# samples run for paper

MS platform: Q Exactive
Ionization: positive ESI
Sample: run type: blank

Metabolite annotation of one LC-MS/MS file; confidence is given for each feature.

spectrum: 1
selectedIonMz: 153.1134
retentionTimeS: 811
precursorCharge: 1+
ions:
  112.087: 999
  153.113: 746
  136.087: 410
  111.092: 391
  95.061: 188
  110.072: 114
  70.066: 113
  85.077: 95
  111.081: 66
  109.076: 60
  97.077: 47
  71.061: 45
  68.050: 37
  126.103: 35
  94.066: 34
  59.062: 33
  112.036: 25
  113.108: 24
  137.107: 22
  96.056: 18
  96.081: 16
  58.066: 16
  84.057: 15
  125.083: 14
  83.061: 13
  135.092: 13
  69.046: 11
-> The ion is C7H13N4+.

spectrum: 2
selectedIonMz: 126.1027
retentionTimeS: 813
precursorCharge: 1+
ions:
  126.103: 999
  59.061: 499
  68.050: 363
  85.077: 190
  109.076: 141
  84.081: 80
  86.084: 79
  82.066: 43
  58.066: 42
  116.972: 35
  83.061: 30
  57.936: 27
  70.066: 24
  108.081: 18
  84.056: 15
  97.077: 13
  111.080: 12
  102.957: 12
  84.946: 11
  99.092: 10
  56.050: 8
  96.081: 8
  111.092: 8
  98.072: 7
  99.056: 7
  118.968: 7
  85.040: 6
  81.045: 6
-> The ion is C6H12N3+.

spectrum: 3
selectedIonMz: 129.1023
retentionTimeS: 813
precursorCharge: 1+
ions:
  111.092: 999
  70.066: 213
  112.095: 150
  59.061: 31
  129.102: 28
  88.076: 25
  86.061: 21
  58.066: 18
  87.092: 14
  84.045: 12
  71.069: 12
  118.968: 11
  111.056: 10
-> Peaks explained: 111.092 C6H11N2+, 70.066 C4H8N+. Likely formula C6H12N2O ([M+H]+, ion C6H13N2O+).

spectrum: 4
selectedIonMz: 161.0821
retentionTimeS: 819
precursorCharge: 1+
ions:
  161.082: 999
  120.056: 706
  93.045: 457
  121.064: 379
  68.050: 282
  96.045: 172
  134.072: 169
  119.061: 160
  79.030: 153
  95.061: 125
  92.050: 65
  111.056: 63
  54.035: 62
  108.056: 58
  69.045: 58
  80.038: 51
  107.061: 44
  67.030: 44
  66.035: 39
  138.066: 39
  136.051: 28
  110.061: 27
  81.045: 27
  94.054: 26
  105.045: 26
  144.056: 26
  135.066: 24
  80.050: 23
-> Peaks explained: 134.072 C7H8N3+, 120.056 C6H6N3+, 119.061 C7H7N2+, 93.045 C5H5N2+, 79.030 C4H3N2+, 68.050 C4H6N+. The ion is C8H9N4+.

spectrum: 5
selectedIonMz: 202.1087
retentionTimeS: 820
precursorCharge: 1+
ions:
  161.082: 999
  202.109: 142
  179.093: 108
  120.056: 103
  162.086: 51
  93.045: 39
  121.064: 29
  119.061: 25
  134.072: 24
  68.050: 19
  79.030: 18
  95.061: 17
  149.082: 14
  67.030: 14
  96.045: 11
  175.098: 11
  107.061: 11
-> The ion is C10H12N5+.

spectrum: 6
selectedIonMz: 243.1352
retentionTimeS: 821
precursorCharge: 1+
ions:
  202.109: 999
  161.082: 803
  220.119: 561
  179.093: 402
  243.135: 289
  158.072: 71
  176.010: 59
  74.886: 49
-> The ion is C12H15N6+. This ion alone may not settle the call.

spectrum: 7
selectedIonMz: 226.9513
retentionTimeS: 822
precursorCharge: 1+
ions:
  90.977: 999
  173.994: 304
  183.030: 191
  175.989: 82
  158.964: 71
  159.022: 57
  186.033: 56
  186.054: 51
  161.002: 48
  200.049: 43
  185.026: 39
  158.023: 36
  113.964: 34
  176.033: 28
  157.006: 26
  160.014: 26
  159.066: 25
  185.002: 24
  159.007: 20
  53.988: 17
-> No confident match or formula.

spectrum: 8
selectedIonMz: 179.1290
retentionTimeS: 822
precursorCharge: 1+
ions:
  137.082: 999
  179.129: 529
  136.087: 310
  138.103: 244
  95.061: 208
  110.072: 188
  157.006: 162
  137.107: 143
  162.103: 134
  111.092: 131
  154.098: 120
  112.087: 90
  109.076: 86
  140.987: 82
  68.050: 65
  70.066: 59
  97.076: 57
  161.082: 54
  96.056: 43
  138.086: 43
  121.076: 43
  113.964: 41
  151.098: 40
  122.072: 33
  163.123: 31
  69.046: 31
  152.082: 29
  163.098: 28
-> The ion is C9H15N4+. This ion alone may not settle the call.

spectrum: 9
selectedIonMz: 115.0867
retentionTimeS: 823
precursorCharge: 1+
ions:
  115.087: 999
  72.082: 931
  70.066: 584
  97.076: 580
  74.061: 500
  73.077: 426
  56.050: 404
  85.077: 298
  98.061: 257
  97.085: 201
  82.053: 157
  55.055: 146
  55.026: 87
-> The ion is C5H11N2O+.

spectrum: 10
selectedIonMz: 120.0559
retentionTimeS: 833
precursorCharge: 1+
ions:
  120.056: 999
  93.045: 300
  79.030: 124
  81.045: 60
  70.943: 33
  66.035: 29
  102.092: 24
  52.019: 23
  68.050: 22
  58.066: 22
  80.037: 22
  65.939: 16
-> The ion is C6H6N3+.

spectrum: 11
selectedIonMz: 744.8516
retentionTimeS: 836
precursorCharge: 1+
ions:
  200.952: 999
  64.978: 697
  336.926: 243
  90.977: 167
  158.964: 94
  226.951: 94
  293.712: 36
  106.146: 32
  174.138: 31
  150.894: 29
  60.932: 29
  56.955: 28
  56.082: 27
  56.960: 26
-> No confident match or formula.

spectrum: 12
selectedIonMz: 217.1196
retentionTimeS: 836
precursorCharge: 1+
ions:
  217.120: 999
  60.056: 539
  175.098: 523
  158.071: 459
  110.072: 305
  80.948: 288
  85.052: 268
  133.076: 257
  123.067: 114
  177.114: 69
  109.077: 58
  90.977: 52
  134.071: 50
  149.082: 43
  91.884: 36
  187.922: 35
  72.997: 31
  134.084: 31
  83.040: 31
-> Likely formula C10H12N6 ([M+H]+, ion C10H13N6+).

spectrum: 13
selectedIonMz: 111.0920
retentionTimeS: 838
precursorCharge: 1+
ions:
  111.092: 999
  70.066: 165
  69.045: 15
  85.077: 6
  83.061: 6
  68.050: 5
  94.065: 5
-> Fragment formulas: 70.066 C4H8N+, 69.045 C3H5N2+. The ion is C6H11N2+.

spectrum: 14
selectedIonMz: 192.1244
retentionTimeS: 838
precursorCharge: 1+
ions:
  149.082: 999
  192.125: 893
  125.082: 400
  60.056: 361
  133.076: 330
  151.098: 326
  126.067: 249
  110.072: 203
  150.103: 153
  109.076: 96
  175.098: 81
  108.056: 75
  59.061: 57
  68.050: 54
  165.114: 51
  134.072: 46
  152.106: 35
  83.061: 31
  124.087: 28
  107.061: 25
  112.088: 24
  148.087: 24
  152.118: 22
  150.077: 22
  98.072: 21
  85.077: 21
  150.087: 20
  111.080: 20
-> The ion is C9H14N5+.

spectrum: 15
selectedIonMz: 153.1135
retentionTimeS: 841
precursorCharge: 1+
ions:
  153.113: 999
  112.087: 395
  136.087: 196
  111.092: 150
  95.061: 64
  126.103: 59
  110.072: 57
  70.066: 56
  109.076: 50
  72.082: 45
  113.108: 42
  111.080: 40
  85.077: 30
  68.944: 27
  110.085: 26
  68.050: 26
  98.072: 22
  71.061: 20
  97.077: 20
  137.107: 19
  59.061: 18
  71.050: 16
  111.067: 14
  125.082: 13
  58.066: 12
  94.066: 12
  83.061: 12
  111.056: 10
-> Fragments: 136.087 C7H10N3+, 112.087 C5H10N3+, 111.092 C6H11N2+. The ion is C7H13N4+.

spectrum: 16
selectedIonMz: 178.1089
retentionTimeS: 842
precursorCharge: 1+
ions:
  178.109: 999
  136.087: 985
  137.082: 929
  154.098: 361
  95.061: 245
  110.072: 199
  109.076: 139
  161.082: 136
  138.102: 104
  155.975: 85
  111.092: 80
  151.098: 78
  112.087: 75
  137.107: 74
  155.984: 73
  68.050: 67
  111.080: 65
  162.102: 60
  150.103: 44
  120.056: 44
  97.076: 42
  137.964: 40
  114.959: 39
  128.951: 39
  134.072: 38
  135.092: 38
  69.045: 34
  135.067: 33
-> Assigned ions: 137.082 C6H9N4+, 136.087 C7H10N3+, 110.072 C5H8N3+, 95.061 C5H7N2+. The ion is C8H12N5+.

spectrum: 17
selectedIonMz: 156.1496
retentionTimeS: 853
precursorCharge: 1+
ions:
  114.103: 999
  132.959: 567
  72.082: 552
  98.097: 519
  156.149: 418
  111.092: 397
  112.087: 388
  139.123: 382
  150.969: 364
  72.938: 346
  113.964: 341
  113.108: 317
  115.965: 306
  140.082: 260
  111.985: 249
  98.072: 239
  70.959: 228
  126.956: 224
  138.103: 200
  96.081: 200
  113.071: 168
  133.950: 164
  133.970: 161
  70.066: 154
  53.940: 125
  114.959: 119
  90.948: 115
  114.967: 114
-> Assigned ions: 114.103 C5H12N3+, 72.082 C4H10N+. Likely formula C8H17N3 ([M+H]+, ion C8H18N3+).

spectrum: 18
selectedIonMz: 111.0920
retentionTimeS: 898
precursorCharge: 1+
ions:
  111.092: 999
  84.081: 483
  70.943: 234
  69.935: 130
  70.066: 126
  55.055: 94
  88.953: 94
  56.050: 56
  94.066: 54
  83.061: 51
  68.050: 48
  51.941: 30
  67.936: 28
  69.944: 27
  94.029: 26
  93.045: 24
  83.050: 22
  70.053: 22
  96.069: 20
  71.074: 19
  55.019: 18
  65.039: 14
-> The ion is C6H11N2+.

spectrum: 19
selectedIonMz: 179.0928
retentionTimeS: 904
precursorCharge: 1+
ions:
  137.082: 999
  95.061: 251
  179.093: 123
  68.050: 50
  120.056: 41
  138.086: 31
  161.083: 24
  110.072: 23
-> Likely formula C8H10N4O ([M+H]+, ion C8H11N4O+).

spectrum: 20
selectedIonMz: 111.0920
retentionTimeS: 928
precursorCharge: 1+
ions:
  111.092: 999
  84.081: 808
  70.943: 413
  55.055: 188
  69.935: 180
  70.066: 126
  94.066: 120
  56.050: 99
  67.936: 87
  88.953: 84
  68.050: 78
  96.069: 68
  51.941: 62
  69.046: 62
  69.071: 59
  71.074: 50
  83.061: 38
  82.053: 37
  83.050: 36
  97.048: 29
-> The ion is C6H11N2+.

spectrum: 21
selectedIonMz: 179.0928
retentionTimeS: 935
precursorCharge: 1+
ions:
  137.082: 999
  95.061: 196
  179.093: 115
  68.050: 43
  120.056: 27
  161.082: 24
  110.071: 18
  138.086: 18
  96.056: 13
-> Main product ions: 137.082 C6H9N4+, 95.061 C5H7N2+, 68.050 C4H6N+. Likely formula C8H10N4O ([M+H]+, ion C8H11N4O+).

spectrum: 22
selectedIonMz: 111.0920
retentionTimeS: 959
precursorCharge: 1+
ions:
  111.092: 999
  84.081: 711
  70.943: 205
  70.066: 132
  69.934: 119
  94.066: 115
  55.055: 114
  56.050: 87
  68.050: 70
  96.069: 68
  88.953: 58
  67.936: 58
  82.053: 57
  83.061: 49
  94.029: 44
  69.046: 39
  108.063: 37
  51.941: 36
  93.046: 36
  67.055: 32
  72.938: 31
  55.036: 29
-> The ion is C6H11N2+.
